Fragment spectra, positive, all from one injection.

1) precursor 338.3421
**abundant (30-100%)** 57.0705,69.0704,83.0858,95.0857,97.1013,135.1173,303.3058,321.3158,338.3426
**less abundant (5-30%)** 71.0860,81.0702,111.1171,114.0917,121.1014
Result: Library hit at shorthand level: FA 22:1 amide | C22H43NO | [M+H]+. The chain is known only by its carbons and double bonds. Retention 12.5 min.
Peak formulas, by exact mass: 57.0705 = C4H9+ | 69.0704 = C5H9+ | 71.0860 = C5H11+ | 81.0702 = C6H9+ | 83.0858 = C6H11+ | 95.0857 = C7H11+ | 97.1013 = C7H13+ | 111.1171 = C8H15+ | 114.0917 = C6H12NO+ | 121.1014 = C9H13+ | 135.1173 = C10H15+ | 303.3058 = C22H39+ (H2O + NH3 lost) | 321.3158 = C22H41O+ (NH3 lost) | 338.3426 = precursor

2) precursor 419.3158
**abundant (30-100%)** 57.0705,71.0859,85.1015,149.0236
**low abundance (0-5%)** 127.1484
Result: Formula C26H42O4 ([M+H]+), rings plus double bonds: 6. No structure assigned. Retention 12.6 min.
Peak formulas, by exact mass: 57.0705 = C4H9+ | 71.0859 = C5H11+ | 85.1015 = C6H13+ | 127.1484 = C9H19+ | 149.0236 = C8H5O3+

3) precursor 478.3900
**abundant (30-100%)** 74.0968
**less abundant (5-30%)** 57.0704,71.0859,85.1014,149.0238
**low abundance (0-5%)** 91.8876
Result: Best ion formula, uncertain: C29H52NO4+. Confidence 0.59. Retention 12.6 min.
Peak formulas, by exact mass: 57.0704 = C4H9+ | 71.0859 = C5H11+ | 85.1014 = C6H13+ | 149.0238 = C8H5O3+

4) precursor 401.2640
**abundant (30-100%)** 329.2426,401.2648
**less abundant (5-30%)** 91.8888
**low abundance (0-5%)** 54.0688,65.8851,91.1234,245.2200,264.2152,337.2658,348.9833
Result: No confident match or formula. Retention 12.6 min.

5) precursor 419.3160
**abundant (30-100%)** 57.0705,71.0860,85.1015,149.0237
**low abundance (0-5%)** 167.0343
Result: The ion is best explained as C26H43O4+. Retention 12.7 min.
Peak formulas, by exact mass: 57.0705 = C4H9+ | 71.0860 = C5H11+ | 85.1015 = C6H13+ | 149.0237 = C8H5O3+ | 167.0343 = C8H7O4+

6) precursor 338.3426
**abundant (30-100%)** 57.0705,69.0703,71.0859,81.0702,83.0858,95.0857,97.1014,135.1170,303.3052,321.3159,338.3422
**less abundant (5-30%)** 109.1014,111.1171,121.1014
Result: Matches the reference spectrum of FA 22:1 amide: C22H43NO, ion [M+H]+. The chain is known only by its carbons and double bonds. Retention 12.7 min.
Peak formulas, by exact mass: 57.0705 = C4H9+ | 69.0703 = C5H9+ | 71.0859 = C5H11+ | 81.0702 = C6H9+ | 83.0858 = C6H11+ | 95.0857 = C7H11+ | 97.1014 = C7H13+ | 109.1014 = C8H13+ | 111.1171 = C8H15+ | 121.1014 = C9H13+ | 135.1170 = C10H15+ | 303.3052 = C22H39+ (H2O + NH3 lost) | 321.3159 = C22H41O+ (NH3 lost) | 338.3422 = precursor

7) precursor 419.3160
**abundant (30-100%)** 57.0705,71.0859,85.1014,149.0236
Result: Formula only (level 4): ion C26H43O4+; adduct uncertain. Retention 12.8 min.
Peak formulas, by exact mass: 57.0705 = C4H9+ | 71.0859 = C5H11+ | 85.1014 = C6H13+ | 149.0236 = C8H5O3+

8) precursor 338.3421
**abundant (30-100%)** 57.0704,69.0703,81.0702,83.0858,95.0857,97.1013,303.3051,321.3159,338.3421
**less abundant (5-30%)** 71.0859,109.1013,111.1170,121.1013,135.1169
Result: Ion formula C22H44NO+; adduct and structure open. Class: Fatty Acyls. May be an in-source fragment. Confidence 1.00. Retention 12.8 min.
Peak formulas, by exact mass: 57.0704 = C4H9+ | 69.0703 = C5H9+ | 71.0859 = C5H11+ | 81.0702 = C6H9+ | 83.0858 = C6H11+ | 95.0857 = C7H11+ | 97.1013 = C7H13+ | 109.1013 = C8H13+ | 111.1170 = C8H15+ | 121.1013 = C9H13+ | 135.1169 = C10H15+ | 303.3051 = C22H39+ (H2O + NH3 lost) | 321.3159 = C22H41O+ (NH3 lost) | 338.3421 = precursor

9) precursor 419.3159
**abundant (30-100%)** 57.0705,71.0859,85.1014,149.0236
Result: Formula C26H42O4 ([M+H]+), rings plus double bonds: 6. No structure assigned. Retention 12.9 min.
Peak formulas, by exact mass: 57.0705 = C4H9+ | 71.0859 = C5H11+ | 85.1014 = C6H13+ | 149.0236 = C8H5O3+

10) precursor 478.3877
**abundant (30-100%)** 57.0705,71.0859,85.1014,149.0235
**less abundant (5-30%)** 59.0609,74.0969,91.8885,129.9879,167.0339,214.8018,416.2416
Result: Ion C29H52NO4+, likely [M+NH4]+ of C29H48O4; structure open. Confidence 0.90. Retention 12.9 min.
Candidates for C29H48O4 [M+NH4]+, with the chance of each: 1-O-decyl 2-O-undecyl benzene-1,2-dicarboxylate, CCCCCCCCCCCOC(=O)c1ccccc1C(=O)OCCCCCCCCCC, p=0.16 | CC(C)CCCCCCCCOC(=O)c1ccccc1C(=O)OCCCCCCCC(C)C, p=0.04 | something else, p=0.80
Peak formulas, by exact mass: 57.0705 = C4H9+ | 71.0859 = C5H11+ | 85.1014 = C6H13+ | 149.0235 = C8H5O3+ | 167.0339 = C8H7O4+

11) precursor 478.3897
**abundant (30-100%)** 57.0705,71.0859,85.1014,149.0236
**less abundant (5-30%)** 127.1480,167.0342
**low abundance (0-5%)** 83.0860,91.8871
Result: Ion C29H52NO4+, likely [M+NH4]+ of C29H48O4; structure open. Confidence 0.92. Retention 12.9 min.
Candidates for C29H48O4 [M+NH4]+, with the chance of each: 1-O-decyl 2-O-undecyl benzene-1,2-dicarboxylate, CCCCCCCCCCCOC(=O)c1ccccc1C(=O)OCCCCCCCCCC, p=0.16 | CC(C)CCCCCCCCOC(=O)c1ccccc1C(=O)OCCCCCCCC(C)C, p=0.04 | something else, p=0.80
Peak formulas, by exact mass: 57.0705 = C4H9+ | 71.0859 = C5H11+ | 83.0860 = C6H11+ | 85.1014 = C6H13+ | 127.1480 = C9H19+ | 149.0236 = C8H5O3+ | 167.0342 = C8H7O4+

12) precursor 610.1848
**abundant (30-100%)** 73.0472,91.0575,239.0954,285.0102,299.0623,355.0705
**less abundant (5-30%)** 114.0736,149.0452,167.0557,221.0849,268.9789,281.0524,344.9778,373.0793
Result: Unknown. Retention 12.9 min.

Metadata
Mass spectrometer: Q Exactive
Sample: material: Burger; extract: methanol-water 1:1; method: reverse phase C18, positive ESI, Q Exactive
Title: Burger ingredients common human diet
